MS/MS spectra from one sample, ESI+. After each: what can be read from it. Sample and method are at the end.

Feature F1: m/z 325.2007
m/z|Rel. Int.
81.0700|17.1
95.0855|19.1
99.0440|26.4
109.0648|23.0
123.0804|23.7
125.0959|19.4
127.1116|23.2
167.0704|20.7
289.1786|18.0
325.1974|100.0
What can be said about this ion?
Not annotated. Eluted at 3.6 min.

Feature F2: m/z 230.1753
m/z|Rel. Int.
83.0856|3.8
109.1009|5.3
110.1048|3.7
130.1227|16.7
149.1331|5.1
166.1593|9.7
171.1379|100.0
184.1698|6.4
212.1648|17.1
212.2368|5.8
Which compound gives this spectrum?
Ion C12H24NO3+, likely [M+H]+ of C12H23NO3; structure open. Estimated probability 0.71. Eluted at 3.7 min.
Peak assignments: 109.1009 C8H13+; 130.1227 C7H16NO+; 149.1331 C11H17+; 166.1593 C11H20N+; 171.1379 C10H19O2+; 184.1698 C11H22NO+; 212.1648 C12H22NO2+

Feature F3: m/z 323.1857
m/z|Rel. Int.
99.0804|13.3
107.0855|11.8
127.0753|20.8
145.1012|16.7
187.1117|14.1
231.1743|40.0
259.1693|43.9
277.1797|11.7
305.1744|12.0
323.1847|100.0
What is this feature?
Composition C18H27O5+; not identified further. Estimated probability 0.99. Eluted at 4.1 min.
Peak assignments: 99.0804 C6H11O+; 107.0855 C8H11+; 127.0753 C7H11O2+; 145.1012 C11H13+; 187.1117 C13H15O+; 231.1743 C16H23O+; 259.1693 C17H23O2+; 277.1797 C17H25O3+; 305.1744 C18H25O4+; 323.1847 C18H27O5+ (precursor)

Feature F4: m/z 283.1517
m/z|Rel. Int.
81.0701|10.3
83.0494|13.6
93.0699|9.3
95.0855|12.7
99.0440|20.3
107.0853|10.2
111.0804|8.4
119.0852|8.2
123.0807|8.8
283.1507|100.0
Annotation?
Ion C13H24NaO5+, likely [M+Na]+ of C13H24O5; structure open. Class: Fatty Acyls. Another ion of the same compound would help confirm this. Estimated probability 0.90. Eluted at 4.1 min.
Peak assignments: 81.0701 C6H9+; 83.0494 C5H7O+; 93.0699 C7H9+; 95.0855 C7H11+; 99.0440 C5H7O2+; 107.0853 C8H11+; 111.0804 C7H11O+; 119.0852 C9H11+; 283.1507 C13H24NaO5+ (precursor)

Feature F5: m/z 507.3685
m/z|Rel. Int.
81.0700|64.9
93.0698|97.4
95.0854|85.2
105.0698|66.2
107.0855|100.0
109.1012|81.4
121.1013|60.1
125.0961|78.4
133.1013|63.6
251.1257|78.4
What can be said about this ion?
Composition C30H51O6+; not identified further. Class: Prenol lipids. Estimated probability 0.93. Eluted at 4.2 min.
Peak assignments: 81.0700 C6H9+; 93.0698 C7H9+; 95.0854 C7H11+; 105.0698 C8H9+; 107.0855 C8H11+; 109.1012 C8H13+; 133.1013 C10H13+

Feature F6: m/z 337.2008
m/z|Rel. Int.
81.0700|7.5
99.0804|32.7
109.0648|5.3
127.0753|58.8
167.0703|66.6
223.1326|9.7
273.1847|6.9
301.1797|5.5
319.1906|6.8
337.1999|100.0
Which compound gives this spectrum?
Ion formula probably C19H29O5+. Estimated probability 0.82. Eluted at 4.2 min.
Peak assignments: 81.0700 C6H9+; 99.0804 C6H11O+; 109.0648 C7H9O+; 127.0753 C7H11O2+; 167.0703 C9H11O3+; 223.1326 C13H19O3+; 273.1847 C18H25O2+; 301.1797 C19H25O3+; 319.1906 C19H27O4+; 337.1999 C19H29O5+ (precursor)

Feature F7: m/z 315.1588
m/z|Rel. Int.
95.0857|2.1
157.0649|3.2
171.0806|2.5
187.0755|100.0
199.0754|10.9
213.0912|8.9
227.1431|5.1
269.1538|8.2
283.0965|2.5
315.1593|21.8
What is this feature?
Composition C19H23O4+; not identified further. Estimated probability 1.00. Eluted at 4.5 min.
Peak assignments: 187.0755 C12H11O2+; 199.0754 C13H11O2+; 213.0912 C14H13O2+; 227.1431 C16H19O+; 269.1538 C18H21O2+; 315.1593 C19H23O4+ (precursor)

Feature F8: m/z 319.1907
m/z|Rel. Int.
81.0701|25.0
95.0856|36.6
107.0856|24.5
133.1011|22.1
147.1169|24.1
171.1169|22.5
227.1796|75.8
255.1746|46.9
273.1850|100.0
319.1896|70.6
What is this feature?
Composition C19H27O4+; not identified further. Estimated probability 1.00. Eluted at 4.5 min.
Peak assignments: 81.0701 C6H9+; 95.0856 C7H11+; 107.0856 C8H11+; 133.1011 C10H13+; 147.1169 C11H15+; 171.1169 C13H15+; 227.1796 C17H23+; 255.1746 C18H23O+; 273.1850 C18H25O2+; 319.1896 C19H27O4+ (precursor)

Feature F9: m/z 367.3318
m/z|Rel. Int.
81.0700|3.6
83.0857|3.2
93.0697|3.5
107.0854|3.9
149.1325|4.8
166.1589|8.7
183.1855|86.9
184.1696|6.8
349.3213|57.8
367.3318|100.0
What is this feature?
Composition C22H43N2O2+; not identified further. Estimated probability 0.98. Eluted at 5.0 min.
Peak assignments: 81.0700 C6H9+; 93.0697 C7H9+; 107.0854 C8H11+; 149.1325 C11H17+; 166.1589 C11H20N+; 183.1855 C11H23N2+; 184.1696 C11H22NO+; 349.3213 C22H41N2O+; 367.3318 C22H43N2O2+ (precursor)

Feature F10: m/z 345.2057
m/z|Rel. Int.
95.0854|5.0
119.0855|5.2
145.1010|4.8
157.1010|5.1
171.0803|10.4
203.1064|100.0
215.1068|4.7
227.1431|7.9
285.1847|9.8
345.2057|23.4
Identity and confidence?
Composition C21H29O4+; not identified further. Estimated probability 1.00. Eluted at 5.1 min.
Peak assignments: 95.0854 C7H11+; 119.0855 C9H11+; 145.1010 C11H13+; 157.1010 C12H13+; 171.0803 C12H11O+; 203.1064 C13H15O2+; 215.1068 C14H15O2+; 227.1431 C16H19O+; 285.1847 C19H25O2+; 345.2057 C21H29O4+ (precursor)

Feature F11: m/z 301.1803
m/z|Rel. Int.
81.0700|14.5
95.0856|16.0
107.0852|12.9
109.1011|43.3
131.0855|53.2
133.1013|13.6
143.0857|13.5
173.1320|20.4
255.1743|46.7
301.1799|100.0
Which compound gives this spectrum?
Ion C19H25O3+, likely [M+H]+ of C19H24O3; structure open. Class: Prenol lipids. Estimated probability 0.93. Eluted at 5.1 min.
Peak assignments: 81.0700 C6H9+; 95.0856 C7H11+; 107.0852 C8H11+; 109.1011 C8H13+; 131.0855 C10H11+; 133.1013 C10H13+; 143.0857 C11H11+; 173.1320 C13H17+; 255.1743 C18H23O+; 301.1799 C19H25O3+ (precursor)
Candidates for C19H24O3 [M+H]+, with the chance of each: Angustanoic acid G, CC(=O)c1ccc2c(c1)CCC1C(C)(C(=O)O)CCCC21C: 0.49; not listed: 0.51

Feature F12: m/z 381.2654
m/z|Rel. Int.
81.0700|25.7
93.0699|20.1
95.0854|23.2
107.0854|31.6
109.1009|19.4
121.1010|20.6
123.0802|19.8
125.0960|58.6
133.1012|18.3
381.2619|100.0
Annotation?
Ion formula probably C22H37O5+. Estimated probability 0.79. Eluted at 5.2 min.
Peak assignments: 81.0700 C6H9+; 93.0699 C7H9+; 95.0854 C7H11+; 107.0854 C8H11+; 109.1009 C8H13+; 133.1012 C10H13+; 381.2619 C22H37O5+ (precursor)

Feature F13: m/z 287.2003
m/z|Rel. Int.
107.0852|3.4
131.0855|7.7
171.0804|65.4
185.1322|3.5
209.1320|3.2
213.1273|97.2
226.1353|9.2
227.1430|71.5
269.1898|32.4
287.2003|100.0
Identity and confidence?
Composition C19H27O2+; not identified further. Estimated probability 1.00. Eluted at 5.4 min.
Peak assignments: 131.0855 C10H11+; 171.0804 C12H11O+; 213.1273 C15H17O+; 227.1430 C16H19O+; 269.1898 C19H25O+; 287.2003 C19H27O2+ (precursor)

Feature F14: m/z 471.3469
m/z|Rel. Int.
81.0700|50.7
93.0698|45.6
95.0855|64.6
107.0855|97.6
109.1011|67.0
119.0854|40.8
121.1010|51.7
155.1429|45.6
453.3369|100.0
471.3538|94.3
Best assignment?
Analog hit: terpestacin | CC1=CCC2(C)C(=O)C(=O)C(=C(C)CO)C2CCC(C)C(O)CCC(C)=CCC1 | [M+H]+ | delta +68.0626 | +C5H8. That gives C30H46O4 ([M+H]+). The link is tentative. Eluted at 5.5 min.
Peak assignments: 81.0700 C6H9+; 93.0698 C7H9+; 95.0855 C7H11+; 107.0855 C8H11+; 109.1011 C8H13+; 119.0854 C9H11+; 453.3369 C30H45O3+

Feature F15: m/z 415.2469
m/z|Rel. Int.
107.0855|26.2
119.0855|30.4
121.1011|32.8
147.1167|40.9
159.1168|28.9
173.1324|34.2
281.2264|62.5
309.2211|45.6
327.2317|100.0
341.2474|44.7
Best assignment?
Composition C25H35O5+; not identified further. Estimated probability 1.00. Eluted at 5.7 min.
Peak assignments: 107.0855 C8H11+; 119.0855 C9H11+; 147.1167 C11H15+; 159.1168 C12H15+; 173.1324 C13H17+; 281.2264 C21H29+; 309.2211 C22H29O+; 327.2317 C22H31O2+; 341.2474 C23H33O2+

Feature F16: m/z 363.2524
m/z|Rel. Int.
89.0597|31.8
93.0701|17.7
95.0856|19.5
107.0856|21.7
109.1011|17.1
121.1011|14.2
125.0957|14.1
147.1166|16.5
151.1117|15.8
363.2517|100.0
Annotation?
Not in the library, but it fragments like 6-Oxocativic acid (CC1=CC(=O)C2C(C)(C)CCCC2(C)C1CCC(C)CC(=O)O) offset by +42.0106 = +C2H2O. That gives C22H34O4 ([M+H]+). The formula is firmer than the structure. Eluted at 5.9 min.
Peak assignments: 93.0701 C7H9+; 95.0856 C7H11+; 107.0856 C8H11+; 109.1011 C8H13+; 147.1166 C11H15+; 151.1117 C10H15O+; 363.2517 C22H35O4+ (precursor)

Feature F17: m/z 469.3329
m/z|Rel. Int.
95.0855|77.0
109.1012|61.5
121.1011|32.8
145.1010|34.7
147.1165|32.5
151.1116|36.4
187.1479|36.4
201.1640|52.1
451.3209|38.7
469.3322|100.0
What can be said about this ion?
Level 3: related to the [M+H-H2O]+ ion of Alisol B 23-acetate, CC(=O)OC(CC(C)C1=C2CC(O)C3C4(C)CCC(=O)C(C)(C)C4CCC3(C)C2(C)CC1)C1OC1(C)C, with -C2H4 (-28.0313 Da). That gives C30H45O4+. The link is tentative. Eluted at 6.7 min.
Peak assignments: 95.0855 C7H11+; 109.1012 C8H13+; 145.1010 C11H13+; 147.1165 C11H15+; 187.1479 C14H19+; 201.1640 C15H21+; 469.3322 C30H45O4+ (precursor)

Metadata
Study organism: Homo sapiens
Mass spectrometer: Q Exactive
Material: surface swab
Extract: ethanol
Setting: house
Study: Homechem LCMS data
